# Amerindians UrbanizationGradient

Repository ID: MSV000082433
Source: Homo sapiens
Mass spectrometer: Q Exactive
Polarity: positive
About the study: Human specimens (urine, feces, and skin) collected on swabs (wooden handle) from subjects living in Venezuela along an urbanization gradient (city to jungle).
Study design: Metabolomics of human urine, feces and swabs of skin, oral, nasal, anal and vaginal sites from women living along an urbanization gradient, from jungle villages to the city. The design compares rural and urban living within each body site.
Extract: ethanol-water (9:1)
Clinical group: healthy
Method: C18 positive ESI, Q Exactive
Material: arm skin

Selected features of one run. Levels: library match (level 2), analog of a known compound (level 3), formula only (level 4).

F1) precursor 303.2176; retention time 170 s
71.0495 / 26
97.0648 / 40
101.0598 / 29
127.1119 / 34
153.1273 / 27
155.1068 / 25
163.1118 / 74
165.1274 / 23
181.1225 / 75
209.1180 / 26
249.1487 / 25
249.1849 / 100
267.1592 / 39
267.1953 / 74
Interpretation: C16H31O5+; most likely C16H30O5 as [M+H]+. No structure assigned.
Assigned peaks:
  71.0495: C4H7O+
  97.0648: C6H9O+
  101.0598: C5H9O2+
  127.1119: C8H15O+ loss of C8H16O4
  153.1273: C10H17O+ loss of C6H14O4
  155.1068: C9H15O2+ loss of C7H16O3
  163.1118: C11H15O+ loss of C5H16O4
  165.1274: C11H17O+ loss of C5H14O4
  249.1849: C16H25O2+ loss of 3 H2O
  267.1953: C16H27O3+ loss of 2 H2O

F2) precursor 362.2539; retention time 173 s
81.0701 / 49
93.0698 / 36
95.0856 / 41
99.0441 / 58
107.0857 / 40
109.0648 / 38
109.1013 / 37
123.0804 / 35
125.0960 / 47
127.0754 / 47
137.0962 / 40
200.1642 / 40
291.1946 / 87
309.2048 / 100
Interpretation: Ion formula C18H36NO6+; adduct and structure open.
Assigned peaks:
  81.0701: C6H9+
  93.0698: C7H9+
  95.0856: C7H11+
  99.0441: C5H7O2+
  107.0857: C8H11+
  109.0648: C7H9O+
  109.1013: C8H13+
  127.0754: C7H11O2+
  137.0962: C9H13O+
  200.1642: C11H22NO2+ loss of C7H14O4
  291.1946: C18H27O3+ loss of H9NO3
  309.2048: C18H29O4+ loss of 2 H2O + NH3

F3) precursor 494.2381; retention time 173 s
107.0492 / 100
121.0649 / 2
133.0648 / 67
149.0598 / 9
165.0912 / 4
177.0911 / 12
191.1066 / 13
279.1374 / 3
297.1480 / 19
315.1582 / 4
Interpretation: Neutral formula C25H32O9 ([M+NH4]+); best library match 1,7-bis(4-hydroxyphenyl)-5-[(2R,3R,4S,5S,6R)-3,4,5-trihydroxy-6-(hydroxymethyl)oxan-2-yl]oxyheptan-3-one, SMILES O=C(CCc1ccc(O)cc1)CC(CCc1ccc(O)cc1)OC1OC(CO)C(O)C(O)C1O. A positional isomer or stereoisomer could give the same spectrum. Compound class: Diarylheptanoids.
Assigned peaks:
  107.0492: C7H7O+
  121.0649: C8H9O+
  133.0648: C9H9O+
  149.0598: C9H9O2+
  165.0912: C10H13O2+
  177.0911: C11H13O2+
  191.1066: C12H15O2+
  297.1480: C19H21O3+ loss of C6H15NO6
  315.1582: C19H23O4+ loss of C6H13NO5

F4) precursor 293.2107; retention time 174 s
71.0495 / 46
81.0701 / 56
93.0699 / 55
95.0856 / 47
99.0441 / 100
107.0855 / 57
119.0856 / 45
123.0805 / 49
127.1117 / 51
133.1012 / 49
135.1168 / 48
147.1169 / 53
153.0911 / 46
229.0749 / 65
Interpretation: Ion formula C18H29O3+; adduct and structure open.
Assigned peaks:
  71.0495: C4H7O+
  81.0701: C6H9+
  93.0699: C7H9+
  95.0856: C7H11+ loss of C11H18O3
  99.0441: C5H7O2+ loss of C13H22O
  107.0855: C8H11+ loss of C10H18O3
  119.0856: C9H11+ loss of C9H18O3
  127.1117: C8H15O+ loss of C10H14O2
  135.1168: C10H15+ loss of C8H14O3
  147.1169: C11H15+ loss of C7H14O3
  153.0911: C9H13O2+ loss of C9H16O

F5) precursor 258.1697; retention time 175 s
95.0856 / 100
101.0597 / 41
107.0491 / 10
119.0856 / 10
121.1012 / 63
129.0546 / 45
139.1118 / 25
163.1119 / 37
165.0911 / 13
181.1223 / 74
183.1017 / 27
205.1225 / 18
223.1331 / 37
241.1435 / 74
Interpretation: Ion formula C13H24NO4+; adduct and structure open.
Assigned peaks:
  95.0856: C7H11+ loss of C6H13NO4
  101.0597: C5H9O2+ loss of C8H15NO2
  107.0491: C7H7O+ loss of C6H17NO3
  119.0856: C9H11+ loss of C4H13NO4
  129.0546: C6H9O3+ loss of C7H15NO
  139.1118: C9H15O+ loss of C4H9NO3
  163.1119: C11H15O+ loss of C2H9NO3
  165.0911: C10H13O2+ loss of C3H11NO2
  181.1223: C11H17O2+ loss of C2H7NO2
  183.1017: C10H15O3+ loss of C3H9NO
  205.1225: C13H17O2+ loss of 2 H2O + NH3
  223.1331: C13H19O3+ loss of H2O + NH3
  241.1435: C13H21O4+ loss of NH3

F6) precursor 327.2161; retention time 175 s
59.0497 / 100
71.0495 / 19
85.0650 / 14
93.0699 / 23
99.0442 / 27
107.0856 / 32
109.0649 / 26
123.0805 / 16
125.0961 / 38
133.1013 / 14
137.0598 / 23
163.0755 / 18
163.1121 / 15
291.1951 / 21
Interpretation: Ion formula C18H31O5+; adduct and structure open.
Assigned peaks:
  59.0497: C3H7O+
  71.0495: C4H7O+
  85.0650: C5H9O+
  93.0699: C7H9+
  99.0442: C5H7O2+
  107.0856: C8H11+
  109.0649: C7H9O+
  137.0598: C8H9O2+ loss of C10H22O3
  163.0755: C10H11O2+ loss of C8H20O3
  163.1121: C11H15O+ loss of C7H16O4
  291.1951: C18H27O3+ loss of 2 H2O

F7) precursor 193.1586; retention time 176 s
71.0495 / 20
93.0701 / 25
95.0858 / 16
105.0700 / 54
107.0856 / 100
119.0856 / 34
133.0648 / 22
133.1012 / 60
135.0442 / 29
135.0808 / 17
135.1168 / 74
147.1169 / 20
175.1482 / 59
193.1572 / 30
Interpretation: Ion formula C13H21O+; adduct and structure open.
Assigned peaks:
  71.0495: C4H7O+ loss of C9H14
  93.0701: C7H9+ loss of C6H12O
  95.0858: C7H11+ loss of C6H10O
  105.0700: C8H9+ loss of C5H12O
  107.0856: C8H11+ loss of C5H10O
  119.0856: C9H11+ loss of C4H10O
  135.0808: C9H11O+ loss of C4H10
  135.1168: C10H15+ loss of C3H6O
  147.1169: C11H15+ loss of C2H6O
  175.1482: C13H19+ loss of H2O
  193.1572: C13H21O+ (precursor)

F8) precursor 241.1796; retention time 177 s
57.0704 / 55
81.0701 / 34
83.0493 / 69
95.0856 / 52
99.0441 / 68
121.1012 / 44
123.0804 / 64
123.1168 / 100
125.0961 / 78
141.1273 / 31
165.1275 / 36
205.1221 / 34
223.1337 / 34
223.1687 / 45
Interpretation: C14H25O3+; most likely C14H24O3 as [M+H]+. No structure assigned.
Assigned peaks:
  57.0704: C4H9+ loss of C10H16O3
  81.0701: C6H9+ loss of C8H16O3
  83.0493: C5H7O+ loss of C9H18O2
  95.0856: C7H11+ loss of C7H14O3
  99.0441: C5H7O2+ loss of C9H18O
  123.1168: C9H15+ loss of C5H10O3
  141.1273: C9H17O+ loss of C5H8O2
  165.1275: C11H17O+ loss of C3H8O2
  223.1687: C14H23O2+ loss of H2O

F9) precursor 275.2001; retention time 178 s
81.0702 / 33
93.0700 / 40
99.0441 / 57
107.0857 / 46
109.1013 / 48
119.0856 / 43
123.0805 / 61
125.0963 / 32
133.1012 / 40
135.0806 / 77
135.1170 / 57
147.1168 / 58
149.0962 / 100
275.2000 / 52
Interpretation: Ion formula C18H27O2+; adduct and structure open.
Assigned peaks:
  81.0702: C6H9+ loss of C12H18O2
  93.0700: C7H9+ loss of C11H18O2
  99.0441: C5H7O2+ loss of C13H20
  107.0857: C8H11+ loss of C10H16O2
  109.1013: C8H13+ loss of C10H14O2
  119.0856: C9H11+ loss of C9H16O2
  135.0806: C9H11O+ loss of C9H16O
  135.1170: C10H15+ loss of C8H12O2
  147.1168: C11H15+ loss of C7H12O2
  149.0962: C10H13O+ loss of C8H14O
  275.2000: C18H27O2+ (precursor)

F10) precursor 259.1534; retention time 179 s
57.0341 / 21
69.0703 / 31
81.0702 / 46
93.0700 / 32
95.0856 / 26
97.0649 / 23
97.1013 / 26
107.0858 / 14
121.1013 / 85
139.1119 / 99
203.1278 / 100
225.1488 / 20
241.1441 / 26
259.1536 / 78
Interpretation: C13H23O5+; most likely C13H22O5 as [M+H]+. No structure assigned.
Assigned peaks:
  57.0341: C3H5O+
  69.0703: C5H9+ loss of C8H14O5
  81.0702: C6H9+ loss of C7H14O5
  93.0700: C7H9+ loss of C6H14O5
  95.0856: C7H11+ loss of C6H12O5
  97.0649: C6H9O+ loss of C7H14O4
  97.1013: C7H13+ loss of C6H10O5
  107.0858: C8H11+ loss of C5H12O5
  139.1119: C9H15O+ loss of C4H8O4
  203.1278: C10H19O4+ loss of C3H4O
  241.1441: C13H21O4+ loss of H2O
  259.1536: C13H23O5+ (precursor)
Structure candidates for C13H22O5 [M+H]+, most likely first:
  0.09 10-(oxiran-2-ylmethoxy)-10-oxodecanoic acid, O=C(O)CCCCCCCCC(=O)OCC1CO1
  0.03 O=C1CCCCCCCCC(=O)OCC(O)CO1 (in silico)
  0.88 not listed

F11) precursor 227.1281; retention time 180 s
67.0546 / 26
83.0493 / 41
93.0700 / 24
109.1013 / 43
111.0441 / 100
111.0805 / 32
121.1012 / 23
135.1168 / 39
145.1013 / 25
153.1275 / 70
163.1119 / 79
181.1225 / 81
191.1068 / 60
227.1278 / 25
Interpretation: Ion formula C12H19O4+; adduct and structure open. Possibly formed in the source.
Assigned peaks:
  67.0546: C5H7+ loss of C7H12O4
  83.0493: C5H7O+ loss of C7H12O3
  93.0700: C7H9+ loss of C5H10O4
  109.1013: C8H13+ loss of C4H6O4
  111.0441: C6H7O2+ loss of C6H12O2
  111.0805: C7H11O+ loss of C5H8O3
  135.1168: C10H15+ loss of C2H4O4
  145.1013: C11H13+ loss of CH6O4
  153.1275: C10H17O+ loss of C2H2O3
  163.1119: C11H15O+ loss of CH2O2 + H2O
  181.1225: C11H17O2+ loss of CH2O2
  191.1068: C12H15O2+ loss of 2 H2O
  227.1278: C12H19O4+ (precursor)

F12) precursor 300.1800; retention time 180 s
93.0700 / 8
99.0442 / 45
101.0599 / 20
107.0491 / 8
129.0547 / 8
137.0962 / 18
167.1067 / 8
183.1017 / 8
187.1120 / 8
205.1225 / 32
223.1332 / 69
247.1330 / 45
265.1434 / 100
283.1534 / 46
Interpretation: C15H26NO5+; most likely C15H22O5 as [M+NH4]+. No structure assigned.
Assigned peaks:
  93.0700: C7H9+
  99.0442: C5H7O2+
  101.0599: C5H9O2+ loss of C10H17NO3
  107.0491: C7H7O+ loss of C8H19NO4
  129.0547: C6H9O3+ loss of C9H17NO2
  137.0962: C9H13O+ loss of C6H13NO4
  167.1067: C10H15O2+ loss of C5H11NO3
  183.1017: C10H15O3+ loss of C5H11NO2
  187.1120: C13H15O+ loss of C2H11NO4
  205.1225: C13H17O2+ loss of C2H9NO3
  223.1332: C13H19O3+ loss of C2H7NO2
  247.1330: C15H19O3+ loss of 2 H2O + NH3
  265.1434: C15H21O4+ loss of H2O + NH3
  283.1534: C15H23O5+ loss of NH3

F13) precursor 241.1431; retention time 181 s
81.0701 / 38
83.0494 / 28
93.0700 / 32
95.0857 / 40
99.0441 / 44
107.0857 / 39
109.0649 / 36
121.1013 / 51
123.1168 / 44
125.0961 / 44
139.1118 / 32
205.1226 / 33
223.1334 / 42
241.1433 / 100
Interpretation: Ion formula C13H21O4+; adduct and structure open. May be an in-source fragment of F10.
Assigned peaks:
  81.0701: C6H9+ loss of C7H12O4
  83.0494: C5H7O+ loss of C8H14O3
  93.0700: C7H9+ loss of C6H12O4
  95.0857: C7H11+ loss of C6H10O4
  99.0441: C5H7O2+ loss of C8H14O2
  107.0857: C8H11+ loss of C5H10O4
  109.0649: C7H9O+ loss of C6H12O3
  123.1168: C9H15+ loss of C4H6O4
  139.1118: C9H15O+ loss of C4H6O3
  205.1226: C13H17O2+ loss of 2 H2O
  223.1334: C13H19O3+ loss of H2O
  241.1433: C13H21O4+ (precursor)

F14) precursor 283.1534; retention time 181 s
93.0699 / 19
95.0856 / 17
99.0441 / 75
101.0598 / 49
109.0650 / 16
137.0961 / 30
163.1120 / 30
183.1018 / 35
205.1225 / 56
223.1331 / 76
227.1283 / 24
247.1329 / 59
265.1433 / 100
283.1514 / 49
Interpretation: Ion formula C15H23O5+; adduct and structure open. Possibly an in-source product of F12.
Assigned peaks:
  93.0699: C7H9+ loss of C8H14O5
  95.0856: C7H11+ loss of C8H12O5
  99.0441: C5H7O2+ loss of C10H16O3
  101.0598: C5H9O2+ loss of C10H14O3
  109.0650: C7H9O+ loss of C8H14O4
  137.0961: C9H13O+ loss of C6H10O4
  163.1120: C11H15O+ loss of C4H8O4
  183.1018: C10H15O3+ loss of C5H8O2
  205.1225: C13H17O2+ loss of C2H6O3
  223.1331: C13H19O3+ loss of C2H4O2
  227.1283: C12H19O4+ loss of C3H4O
  247.1329: C15H19O3+ loss of 2 H2O
  265.1433: C15H21O4+ loss of H2O
  283.1514: C15H23O5+ (precursor)

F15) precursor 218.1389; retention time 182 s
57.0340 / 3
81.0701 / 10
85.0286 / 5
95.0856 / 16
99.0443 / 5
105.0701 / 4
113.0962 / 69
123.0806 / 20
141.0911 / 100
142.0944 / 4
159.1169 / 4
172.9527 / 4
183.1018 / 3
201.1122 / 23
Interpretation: Ion formula C10H20NO4+; adduct and structure open.
Assigned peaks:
  81.0701: C6H9+ loss of C4H11NO4
  85.0286: C4H5O2+ loss of C6H15NO2
  95.0856: C7H11+ loss of C3H9NO4
  99.0443: C5H7O2+ loss of C5H13NO2
  113.0962: C7H13O+ loss of C3H7NO3
  141.0911: C8H13O2+ loss of C2H7NO2
  201.1122: C10H17O4+ loss of NH3

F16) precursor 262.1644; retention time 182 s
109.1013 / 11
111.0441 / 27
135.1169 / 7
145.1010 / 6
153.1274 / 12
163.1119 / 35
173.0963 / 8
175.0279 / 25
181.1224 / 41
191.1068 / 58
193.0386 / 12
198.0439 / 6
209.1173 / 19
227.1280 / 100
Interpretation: C12H24NO5+; most likely C12H20O5 as [M+NH4]+. No structure assigned.
Assigned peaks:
  109.1013: C8H13+ loss of C4H11NO5
  111.0441: C6H7O2+ loss of C6H17NO3
  135.1169: C10H15+ loss of C2H9NO5
  145.1010: C11H13+ loss of CH11NO5
  153.1274: C10H17O+ loss of C2H7NO4
  163.1119: C11H15O+ loss of CH9NO4
  173.0963: C12H13O+ loss of H11NO4
  181.1224: C11H17O2+ loss of CH7NO3
  191.1068: C12H15O2+ loss of H9NO3
  209.1173: C12H17O3+ loss of 2 H2O + NH3
  227.1280: C12H19O4+ loss of H2O + NH3
Structure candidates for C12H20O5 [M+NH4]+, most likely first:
  0.30 4-Oxododecanedioic acid, O=C(O)CCCCCCCC(=O)CCC(=O)O
  0.04 6-Oxododecanedioic acid, O=C(O)CCCCCC(=O)CCCCC(=O)O
  0.66 not listed

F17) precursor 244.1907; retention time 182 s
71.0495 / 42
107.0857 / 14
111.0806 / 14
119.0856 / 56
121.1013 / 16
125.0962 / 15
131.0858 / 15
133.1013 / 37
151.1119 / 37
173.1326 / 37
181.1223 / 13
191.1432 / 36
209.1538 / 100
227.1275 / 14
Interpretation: C13H26NO3+; most likely C13H22O3 as [M+NH4]+. No structure assigned.
Assigned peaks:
  71.0495: C4H7O+ loss of C9H19NO2
  107.0857: C8H11+ loss of C5H15NO3
  111.0806: C7H11O+ loss of C6H15NO2
  119.0856: C9H11+ loss of C4H15NO3
  131.0858: C10H11+ loss of C3H15NO3
  151.1119: C10H15O+ loss of C3H11NO2
  173.1326: C13H17+ loss of H9NO3
  181.1223: C11H17O2+ loss of C2H9NO
  191.1432: C13H19O+ loss of 2 H2O + NH3
  209.1538: C13H21O2+ loss of H2O + NH3

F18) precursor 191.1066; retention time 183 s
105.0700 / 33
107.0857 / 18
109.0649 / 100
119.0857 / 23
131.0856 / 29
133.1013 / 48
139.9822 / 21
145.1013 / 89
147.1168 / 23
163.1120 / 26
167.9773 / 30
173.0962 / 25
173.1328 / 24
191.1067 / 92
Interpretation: Ion formula C12H15O2+; adduct and structure open.
Assigned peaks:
  105.0700: C8H9+ loss of C4H6O2
  107.0857: C8H11+ loss of C4H4O2
  109.0649: C7H9O+ loss of C5H6O
  119.0857: C9H11+ loss of C3H4O2
  131.0856: C10H11+ loss of C2H4O2
  145.1013: C11H13+ loss of CH2O2
  147.1168: C11H15+ loss of CO2
  163.1120: C11H15O+ loss of CO
  173.0962: C12H13O+ loss of H2O
  191.1067: C12H15O2+ (precursor)

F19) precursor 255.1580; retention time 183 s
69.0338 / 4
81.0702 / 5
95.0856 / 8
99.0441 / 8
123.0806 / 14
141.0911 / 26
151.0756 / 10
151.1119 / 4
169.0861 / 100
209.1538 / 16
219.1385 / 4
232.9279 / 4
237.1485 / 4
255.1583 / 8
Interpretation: C14H23O4+; most likely C14H22O4 as [M+H]+. No structure assigned.
Assigned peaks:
  81.0702: C6H9+ loss of C8H14O4
  95.0856: C7H11+ loss of C7H12O4
  99.0441: C5H7O2+ loss of C9H16O2
  141.0911: C8H13O2+ loss of C6H10O2
  151.0756: C9H11O2+ loss of C5H12O2
  151.1119: C10H15O+ loss of C4H8O3
  169.0861: C9H13O3+ loss of C5H10O
  209.1538: C13H21O2+ loss of CH2O2
  219.1385: C14H19O2+ loss of 2 H2O
  255.1583: C14H23O4+ (precursor)

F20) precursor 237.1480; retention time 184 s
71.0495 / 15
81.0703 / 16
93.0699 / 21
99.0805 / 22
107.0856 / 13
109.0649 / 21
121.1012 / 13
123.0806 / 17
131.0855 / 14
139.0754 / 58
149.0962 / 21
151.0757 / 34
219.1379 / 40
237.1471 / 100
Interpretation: Ion formula C14H21O3+; adduct and structure open.
Assigned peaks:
  71.0495: C4H7O+ loss of C10H14O2
  81.0703: C6H9+ loss of C8H12O3
  93.0699: C7H9+ loss of C7H12O3
  99.0805: C6H11O+ loss of C8H10O2
  107.0856: C8H11+ loss of C6H10O3
  109.0649: C7H9O+ loss of C7H12O2
  131.0855: C10H11+ loss of C4H10O3
  139.0754: C8H11O2+ loss of C6H10O
  149.0962: C10H13O+ loss of C4H8O2
  151.0757: C9H11O2+ loss of C5H10O
  219.1379: C14H19O2+ loss of H2O
  237.1471: C14H21O3+ (precursor)
